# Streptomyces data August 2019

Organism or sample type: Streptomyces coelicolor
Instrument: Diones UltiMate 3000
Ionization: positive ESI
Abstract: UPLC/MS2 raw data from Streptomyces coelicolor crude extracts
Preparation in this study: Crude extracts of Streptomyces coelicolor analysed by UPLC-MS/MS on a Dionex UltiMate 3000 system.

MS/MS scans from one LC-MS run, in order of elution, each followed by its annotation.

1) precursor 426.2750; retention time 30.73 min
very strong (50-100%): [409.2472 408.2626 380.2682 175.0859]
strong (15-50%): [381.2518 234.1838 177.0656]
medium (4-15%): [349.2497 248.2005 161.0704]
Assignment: The ion is C25H36N3O3+. Estimated probability 1.00.
Fragment ions: 409.2472 = C25H33N2O3+ | 408.2626 = C25H34N3O2+ | 381.2518 = C24H33N2O2+ | 380.2682 = C24H34N3O+ | 248.2005 = C16H26NO+ | 234.1838 = C15H24NO+ | 177.0656 = C9H9N2O2+ | 175.0859 = C10H11N2O+ | 161.0704 = C9H9N2O+

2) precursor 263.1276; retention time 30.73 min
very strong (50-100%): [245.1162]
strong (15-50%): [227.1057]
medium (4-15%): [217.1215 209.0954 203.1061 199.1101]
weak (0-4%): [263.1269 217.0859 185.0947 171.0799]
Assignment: Likely formula C15H18O4 ([M+H]+, ion C15H19O4+). Estimated probability 0.97.
Fragment ions: 263.1269 = C15H19O4+ (precursor) | 245.1162 = C15H17O3+ | 227.1057 = C15H15O2+ | 217.1215 = C14H17O2+ | 209.0954 = C15H13O+ | 203.1061 = C13H15O2+ | 199.1101 = C14H15O+

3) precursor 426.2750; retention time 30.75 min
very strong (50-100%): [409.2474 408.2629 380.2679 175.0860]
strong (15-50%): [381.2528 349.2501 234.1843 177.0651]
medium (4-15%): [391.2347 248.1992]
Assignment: The ion is C25H36N3O3+. Estimated probability 1.00.
Fragment ions: 409.2474 = C25H33N2O3+ | 408.2629 = C25H34N3O2+ | 391.2347 = C25H31N2O2+ | 381.2528 = C24H33N2O2+ | 380.2679 = C24H34N3O+ | 248.1992 = C16H26NO+ | 234.1843 = C15H24NO+ | 177.0651 = C9H9N2O2+ | 175.0860 = C10H11N2O+

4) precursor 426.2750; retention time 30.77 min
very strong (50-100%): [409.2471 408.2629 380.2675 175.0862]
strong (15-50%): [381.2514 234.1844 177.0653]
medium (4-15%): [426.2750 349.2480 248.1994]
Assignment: The ion is C25H36N3O3+. Estimated probability 1.00.
Fragment ions: 426.2750 = C25H36N3O3+ (precursor) | 409.2471 = C25H33N2O3+ | 408.2629 = C25H34N3O2+ | 381.2514 = C24H33N2O2+ | 380.2675 = C24H34N3O+ | 349.2480 = C20H33N2O3+ | 248.1994 = C16H26NO+ | 234.1844 = C15H24NO+ | 177.0653 = C9H9N2O2+ | 175.0862 = C10H11N2O+

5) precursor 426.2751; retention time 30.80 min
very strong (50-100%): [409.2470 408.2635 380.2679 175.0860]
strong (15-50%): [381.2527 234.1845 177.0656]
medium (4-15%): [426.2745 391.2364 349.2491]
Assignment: The ion is C25H36N3O3+. Estimated probability 1.00.
Fragment ions: 426.2745 = C25H36N3O3+ (precursor) | 409.2470 = C25H33N2O3+ | 408.2635 = C25H34N3O2+ | 391.2364 = C25H31N2O2+ | 381.2527 = C24H33N2O2+ | 380.2679 = C24H34N3O+ | 349.2491 = C20H33N2O3+ | 234.1845 = C15H24NO+ | 177.0656 = C9H9N2O2+ | 175.0860 = C10H11N2O+

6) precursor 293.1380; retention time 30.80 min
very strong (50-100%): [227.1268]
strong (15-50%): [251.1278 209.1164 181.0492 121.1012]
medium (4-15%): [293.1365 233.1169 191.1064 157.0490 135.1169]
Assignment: Likely formula C16H20O5 ([M+H]+, ion C16H21O5+). Estimated probability 0.88.
Fragment ions: 293.1365 = C16H21O5+ (precursor) | 251.1278 = C14H19O4+ | 233.1169 = C14H17O3+ | 227.1268 = C12H19O4+ | 209.1164 = C12H17O3+ | 191.1064 = C12H15O2+ | 181.0492 = C9H9O4+ | 157.0490 = C7H9O4+ | 135.1169 = C10H15+ | 121.1012 = C9H13+

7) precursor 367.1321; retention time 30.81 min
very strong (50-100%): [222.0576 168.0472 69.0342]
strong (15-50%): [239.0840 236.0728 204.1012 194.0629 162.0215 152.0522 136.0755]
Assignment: Likely formula C17H22N2O5S ([M+H]+, ion C17H23N2O5S+). Class: Carboxylic acids and derivatives. Estimated probability 0.90.
Fragment ions: 239.0840 = C11H15N2O2S+ | 236.0728 = C12H14NO2S+ | 222.0576 = C11H12NO2S+ | 204.1012 = C12H14NO2+ | 194.0629 = C10H12NOS+ | 168.0472 = C8H10NOS+ | 162.0215 = C5H8NO3S+ | 152.0522 = C8H10NS+ | 136.0755 = C8H10NO+ | 69.0342 = C4H5O+

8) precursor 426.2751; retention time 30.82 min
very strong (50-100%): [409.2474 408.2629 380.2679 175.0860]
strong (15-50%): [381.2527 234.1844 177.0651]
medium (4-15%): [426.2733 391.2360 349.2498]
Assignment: The ion is C25H36N3O3+. Estimated probability 1.00.
Fragment ions: 426.2733 = C25H36N3O3+ (precursor) | 409.2474 = C25H33N2O3+ | 408.2629 = C25H34N3O2+ | 391.2360 = C25H31N2O2+ | 381.2527 = C24H33N2O2+ | 380.2679 = C24H34N3O+ | 234.1844 = C15H24NO+ | 177.0651 = C9H9N2O2+ | 175.0860 = C10H11N2O+

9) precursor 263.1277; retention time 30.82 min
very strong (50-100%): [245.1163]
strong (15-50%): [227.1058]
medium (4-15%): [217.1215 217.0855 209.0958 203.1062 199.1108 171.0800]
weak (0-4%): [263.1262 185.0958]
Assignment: Likely formula C15H18O4 ([M+H]+, ion C15H19O4+). Estimated probability 0.97.
Fragment ions: 263.1262 = C15H19O4+ (precursor) | 245.1163 = C15H17O3+ | 227.1058 = C15H15O2+ | 217.1215 = C14H17O2+ | 217.0855 = C13H13O3+ | 209.0958 = C15H13O+ | 203.1062 = C13H15O2+ | 199.1108 = C14H15O+ | 171.0800 = C12H11O+

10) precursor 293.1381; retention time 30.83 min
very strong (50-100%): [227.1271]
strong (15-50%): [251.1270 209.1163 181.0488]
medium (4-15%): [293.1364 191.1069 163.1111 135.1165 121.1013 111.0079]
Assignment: Likely formula C16H20O5 ([M+H]+, ion C16H21O5+). Estimated probability 0.87.
Fragment ions: 293.1364 = C16H21O5+ (precursor) | 251.1270 = C14H19O4+ | 227.1271 = C12H19O4+ | 209.1163 = C12H17O3+ | 191.1069 = C12H15O2+ | 181.0488 = C9H9O4+ | 163.1111 = C11H15O+ | 135.1165 = C10H15+ | 121.1013 = C9H13+ | 111.0079 = C5H3O3+

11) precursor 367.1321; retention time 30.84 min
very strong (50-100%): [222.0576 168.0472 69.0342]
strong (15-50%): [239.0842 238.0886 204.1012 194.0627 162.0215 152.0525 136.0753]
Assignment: Likely formula C17H22N2O5S ([M+H]+, ion C17H23N2O5S+). Estimated probability 0.90.
Fragment ions: 239.0842 = C11H15N2O2S+ | 238.0886 = C12H16NO2S+ | 222.0576 = C11H12NO2S+ | 204.1012 = C12H14NO2+ | 194.0627 = C10H12NOS+ | 168.0472 = C8H10NOS+ | 162.0215 = C5H8NO3S+ | 152.0525 = C8H10NS+ | 136.0753 = C8H10NO+ | 69.0342 = C4H5O+

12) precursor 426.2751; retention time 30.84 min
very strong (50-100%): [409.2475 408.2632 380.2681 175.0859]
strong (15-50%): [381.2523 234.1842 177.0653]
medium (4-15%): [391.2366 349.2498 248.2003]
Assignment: The ion is C25H36N3O3+. Estimated probability 1.00.
Fragment ions: 409.2475 = C25H33N2O3+ | 408.2632 = C25H34N3O2+ | 391.2366 = C25H31N2O2+ | 381.2523 = C24H33N2O2+ | 380.2681 = C24H34N3O+ | 248.2003 = C16H26NO+ | 234.1842 = C15H24NO+ | 177.0653 = C9H9N2O2+ | 175.0859 = C10H11N2O+

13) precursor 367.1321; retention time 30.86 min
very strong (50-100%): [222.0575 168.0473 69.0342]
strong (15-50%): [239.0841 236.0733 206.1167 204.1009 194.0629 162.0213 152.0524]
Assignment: Likely formula C17H22N2O5S ([M+H]+, ion C17H23N2O5S+). Estimated probability 0.90.
Fragment ions: 239.0841 = C11H15N2O2S+ | 236.0733 = C12H14NO2S+ | 222.0575 = C11H12NO2S+ | 206.1167 = C12H16NO2+ | 204.1009 = C12H14NO2+ | 194.0629 = C10H12NOS+ | 168.0473 = C8H10NOS+ | 162.0213 = C5H8NO3S+ | 152.0524 = C8H10NS+ | 69.0342 = C4H5O+

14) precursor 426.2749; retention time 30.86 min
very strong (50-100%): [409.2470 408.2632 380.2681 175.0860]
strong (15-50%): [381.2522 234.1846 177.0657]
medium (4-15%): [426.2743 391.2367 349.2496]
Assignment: The ion is C25H36N3O3+. Estimated probability 1.00.
Fragment ions: 426.2743 = C25H36N3O3+ (precursor) | 409.2470 = C25H33N2O3+ | 408.2632 = C25H34N3O2+ | 391.2367 = C25H31N2O2+ | 381.2522 = C24H33N2O2+ | 380.2681 = C24H34N3O+ | 234.1846 = C15H24NO+ | 177.0657 = C9H9N2O2+ | 175.0860 = C10H11N2O+

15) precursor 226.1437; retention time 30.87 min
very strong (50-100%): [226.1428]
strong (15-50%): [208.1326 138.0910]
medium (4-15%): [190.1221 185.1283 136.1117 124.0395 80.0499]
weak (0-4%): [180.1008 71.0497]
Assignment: Likely formula C12H19NO3 ([M+H]+, ion C12H20NO3+). Estimated probability 0.94.
Fragment ions: 226.1428 = C12H20NO3+ (precursor) | 208.1326 = C12H18NO2+ | 190.1221 = C12H16NO+ | 180.1008 = C10H14NO2+ | 138.0910 = C8H12NO+ | 136.1117 = C9H14N+ | 124.0395 = C6H6NO2+ | 80.0499 = C5H6N+ | 71.0497 = C4H7O+

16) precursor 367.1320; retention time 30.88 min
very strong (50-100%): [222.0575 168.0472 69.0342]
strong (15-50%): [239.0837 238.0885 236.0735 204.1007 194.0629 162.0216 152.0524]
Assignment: Likely formula C17H22N2O5S ([M+H]+, ion C17H23N2O5S+). Estimated probability 0.91.
Fragment ions: 239.0837 = C11H15N2O2S+ | 238.0885 = C12H16NO2S+ | 236.0735 = C12H14NO2S+ | 222.0575 = C11H12NO2S+ | 204.1007 = C12H14NO2+ | 194.0629 = C10H12NOS+ | 168.0472 = C8H10NOS+ | 162.0216 = C5H8NO3S+ | 152.0524 = C8H10NS+ | 69.0342 = C4H5O+

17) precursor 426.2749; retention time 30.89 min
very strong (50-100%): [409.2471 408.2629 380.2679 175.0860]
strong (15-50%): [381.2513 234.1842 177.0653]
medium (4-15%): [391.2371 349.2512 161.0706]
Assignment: The ion is C25H36N3O3+. Estimated probability 1.00.
Fragment ions: 409.2471 = C25H33N2O3+ | 408.2629 = C25H34N3O2+ | 391.2371 = C25H31N2O2+ | 381.2513 = C24H33N2O2+ | 380.2679 = C24H34N3O+ | 234.1842 = C15H24NO+ | 177.0653 = C9H9N2O2+ | 175.0860 = C10H11N2O+ | 161.0706 = C9H9N2O+

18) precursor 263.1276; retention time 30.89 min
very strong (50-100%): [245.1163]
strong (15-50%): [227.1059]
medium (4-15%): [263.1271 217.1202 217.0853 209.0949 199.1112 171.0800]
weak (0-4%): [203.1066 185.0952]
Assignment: Likely formula C15H18O4 ([M+H]+, ion C15H19O4+). Estimated probability 0.97.
Fragment ions: 263.1271 = C15H19O4+ (precursor) | 245.1163 = C15H17O3+ | 227.1059 = C15H15O2+ | 217.0853 = C13H13O3+ | 209.0949 = C15H13O+ | 199.1112 = C14H15O+ | 171.0800 = C12H11O+

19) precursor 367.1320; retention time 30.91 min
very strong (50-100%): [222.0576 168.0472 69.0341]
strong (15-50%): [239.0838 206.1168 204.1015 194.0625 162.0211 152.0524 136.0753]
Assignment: Likely formula C17H22N2O5S ([M+H]+, ion C17H23N2O5S+). Estimated probability 0.90.
Fragment ions: 239.0838 = C11H15N2O2S+ | 222.0576 = C11H12NO2S+ | 206.1168 = C12H16NO2+ | 204.1015 = C12H14NO2+ | 194.0625 = C10H12NOS+ | 168.0472 = C8H10NOS+ | 162.0211 = C5H8NO3S+ | 152.0524 = C8H10NS+ | 136.0753 = C8H10NO+ | 69.0341 = C4H5O+

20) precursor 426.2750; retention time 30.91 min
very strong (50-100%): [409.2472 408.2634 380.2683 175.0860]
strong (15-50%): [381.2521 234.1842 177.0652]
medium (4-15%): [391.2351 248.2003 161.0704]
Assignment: The ion is C25H36N3O3+. Estimated probability 1.00.
Fragment ions: 409.2472 = C25H33N2O3+ | 408.2634 = C25H34N3O2+ | 391.2351 = C25H31N2O2+ | 381.2521 = C24H33N2O2+ | 380.2683 = C24H34N3O+ | 248.2003 = C16H26NO+ | 234.1842 = C15H24NO+ | 177.0652 = C9H9N2O2+ | 175.0860 = C10H11N2O+ | 161.0704 = C9H9N2O+

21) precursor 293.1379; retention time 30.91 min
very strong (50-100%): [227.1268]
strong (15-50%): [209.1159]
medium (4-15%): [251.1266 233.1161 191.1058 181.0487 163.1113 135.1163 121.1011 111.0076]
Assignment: Likely formula C16H20O5 ([M+H]+, ion C16H21O5+). Estimated probability 0.88.
Fragment ions: 251.1266 = C14H19O4+ | 233.1161 = C14H17O3+ | 227.1268 = C12H19O4+ | 209.1159 = C12H17O3+ | 191.1058 = C12H15O2+ | 181.0487 = C9H9O4+ | 163.1113 = C11H15O+ | 135.1163 = C10H15+ | 121.1011 = C9H13+ | 111.0076 = C5H3O3+

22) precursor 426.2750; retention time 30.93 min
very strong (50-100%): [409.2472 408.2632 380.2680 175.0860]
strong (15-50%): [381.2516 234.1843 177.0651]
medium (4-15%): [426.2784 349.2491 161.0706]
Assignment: The ion is C25H36N3O3+. Estimated probability 1.00.
Fragment ions: 426.2784 = C25H36N3O3+ (precursor) | 409.2472 = C25H33N2O3+ | 408.2632 = C25H34N3O2+ | 381.2516 = C24H33N2O2+ | 380.2680 = C24H34N3O+ | 349.2491 = C20H33N2O3+ | 234.1843 = C15H24NO+ | 177.0651 = C9H9N2O2+ | 175.0860 = C10H11N2O+ | 161.0706 = C9H9N2O+

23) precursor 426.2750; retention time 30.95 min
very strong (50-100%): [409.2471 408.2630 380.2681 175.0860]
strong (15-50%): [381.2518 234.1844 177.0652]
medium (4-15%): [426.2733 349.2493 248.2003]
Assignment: The ion is C25H36N3O3+. Estimated probability 1.00.
Fragment ions: 426.2733 = C25H36N3O3+ (precursor) | 409.2471 = C25H33N2O3+ | 408.2630 = C25H34N3O2+ | 381.2518 = C24H33N2O2+ | 380.2681 = C24H34N3O+ | 248.2003 = C16H26NO+ | 234.1844 = C15H24NO+ | 177.0652 = C9H9N2O2+ | 175.0860 = C10H11N2O+

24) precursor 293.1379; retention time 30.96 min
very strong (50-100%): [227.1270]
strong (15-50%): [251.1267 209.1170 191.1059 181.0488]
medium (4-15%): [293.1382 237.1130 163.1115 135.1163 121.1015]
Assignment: Likely formula C16H20O5 ([M+H]+, ion C16H21O5+). Estimated probability 0.87.
Fragment ions: 293.1382 = C16H21O5+ (precursor) | 251.1267 = C14H19O4+ | 237.1130 = C13H17O4+ | 227.1270 = C12H19O4+ | 209.1170 = C12H17O3+ | 191.1059 = C12H15O2+ | 181.0488 = C9H9O4+ | 163.1115 = C11H15O+ | 135.1163 = C10H15+ | 121.1015 = C9H13+

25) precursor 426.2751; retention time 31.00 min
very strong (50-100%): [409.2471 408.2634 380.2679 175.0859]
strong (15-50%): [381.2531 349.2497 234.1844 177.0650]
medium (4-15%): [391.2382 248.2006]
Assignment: The ion is C25H36N3O3+. Estimated probability 1.00.
Fragment ions: 409.2471 = C25H33N2O3+ | 408.2634 = C25H34N3O2+ | 391.2382 = C25H31N2O2+ | 381.2531 = C24H33N2O2+ | 380.2679 = C24H34N3O+ | 248.2006 = C16H26NO+ | 234.1844 = C15H24NO+ | 177.0650 = C9H9N2O2+ | 175.0859 = C10H11N2O+

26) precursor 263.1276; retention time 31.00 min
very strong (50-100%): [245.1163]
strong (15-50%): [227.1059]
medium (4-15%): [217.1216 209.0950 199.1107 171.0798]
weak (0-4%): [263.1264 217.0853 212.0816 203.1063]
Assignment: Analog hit: Lactucin | C=C1C(=O)OC2C3C(CO)=CC(=O)C3=C(C)CC(O)C12 | [M+H]+ | delta -13.9793 | +H2 -O. Formula C15H18O4, [M+H]+. The link is tentative.
Fragment ions: 263.1264 = C15H19O4+ (precursor) | 245.1163 = C15H17O3+ | 227.1059 = C15H15O2+ | 217.1216 = C14H17O2+ | 209.0950 = C15H13O+ | 203.1063 = C13H15O2+ | 199.1107 = C14H15O+ | 171.0798 = C12H11O+

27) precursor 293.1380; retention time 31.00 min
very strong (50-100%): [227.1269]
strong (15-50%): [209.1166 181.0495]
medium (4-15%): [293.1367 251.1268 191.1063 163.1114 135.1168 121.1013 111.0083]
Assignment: Likely formula C16H20O5 ([M+H]+, ion C16H21O5+). Estimated probability 0.87.
Fragment ions: 293.1367 = C16H21O5+ (precursor) | 251.1268 = C14H19O4+ | 227.1269 = C12H19O4+ | 209.1166 = C12H17O3+ | 191.1063 = C12H15O2+ | 181.0495 = C9H9O4+ | 163.1114 = C11H15O+ | 135.1168 = C10H15+ | 121.1013 = C9H13+ | 111.0083 = C5H3O3+

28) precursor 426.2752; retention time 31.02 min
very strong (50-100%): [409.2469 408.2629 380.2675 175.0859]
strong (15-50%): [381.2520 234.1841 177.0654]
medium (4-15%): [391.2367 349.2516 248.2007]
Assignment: The ion is C25H36N3O3+. Estimated probability 1.00.
Fragment ions: 409.2469 = C25H33N2O3+ | 408.2629 = C25H34N3O2+ | 391.2367 = C25H31N2O2+ | 381.2520 = C24H33N2O2+ | 380.2675 = C24H34N3O+ | 248.2007 = C16H26NO+ | 234.1841 = C15H24NO+ | 177.0654 = C9H9N2O2+ | 175.0859 = C10H11N2O+

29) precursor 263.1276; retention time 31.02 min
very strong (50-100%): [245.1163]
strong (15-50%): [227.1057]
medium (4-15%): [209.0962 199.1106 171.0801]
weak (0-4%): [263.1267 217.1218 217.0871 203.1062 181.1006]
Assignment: Likely formula C15H18O4 ([M+H]+, ion C15H19O4+). Estimated probability 0.96.
Fragment ions: 263.1267 = C15H19O4+ (precursor) | 245.1163 = C15H17O3+ | 227.1057 = C15H15O2+ | 209.0962 = C15H13O+ | 199.1106 = C14H15O+ | 171.0801 = C12H11O+

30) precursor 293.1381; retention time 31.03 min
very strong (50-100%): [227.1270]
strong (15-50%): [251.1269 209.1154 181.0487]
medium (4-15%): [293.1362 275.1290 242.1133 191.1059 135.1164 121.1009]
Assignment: Likely formula C16H20O5 ([M+H]+, ion C16H21O5+). Estimated probability 0.87.
Fragment ions: 293.1362 = C16H21O5+ (precursor) | 251.1269 = C14H19O4+ | 227.1270 = C12H19O4+ | 209.1154 = C12H17O3+ | 191.1059 = C12H15O2+ | 181.0487 = C9H9O4+ | 135.1164 = C10H15+ | 121.1009 = C9H13+
